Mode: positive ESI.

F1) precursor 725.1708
545.1075 (100, C29H21O11+), 563.1180 (72, C29H23O12+), 245.0443 (13, C13H9O5+), 153.0183 (5, C7H5O4+), 273.0384 (4, C14H9O6+)
Annotation: C35H33O17+; most likely C35H32O17 as [M+H]+. No structure assigned. tR 248 s.

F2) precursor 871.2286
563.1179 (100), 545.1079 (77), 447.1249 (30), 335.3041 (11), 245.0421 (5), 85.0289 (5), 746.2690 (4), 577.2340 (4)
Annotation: No annotation. tR 248 s.

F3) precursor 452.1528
452.1523 (100, precursor), 333.0788 (30, C11H18NaO10+), 317.0840 (20, C11H18NaO9+), 141.0520 (9, C5H10NaO3+), 171.0263 (8, C5H8NaO5+), 203.0527 (7, C6H12NaO6+), 273.0581 (6, C9H14NaO8+), 127.0364 (4, C4H8NaO3+), 335.0946 (3, C11H20NaO10+), 289.0898 (3, C10H18NaO8+), 227.0520 (3, C8H12NaO6+), 154.0234 (3), 185.0415 (2, C6H10NaO5+), 299.0723 (2), 97.0261 (2, C3H6NaO2+), 155.0317 (2, C5H8NaO4+), 429.2099 (1), 410.2858 (1)
Annotation: C19H27NNaO10+; most likely C19H27NO10 as [M+Na]+. No structure assigned. tR 255 s.

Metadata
Organism or sample type: Levisticum officinale
Instrument: Orbitrap Fusion
Study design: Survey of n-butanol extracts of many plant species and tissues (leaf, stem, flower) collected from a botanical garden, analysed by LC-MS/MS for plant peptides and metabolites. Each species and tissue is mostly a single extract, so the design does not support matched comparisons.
Setting: botanical garden, adult live plants
Material: stem
Project: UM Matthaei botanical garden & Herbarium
Keywords: Plant peptides
Accession: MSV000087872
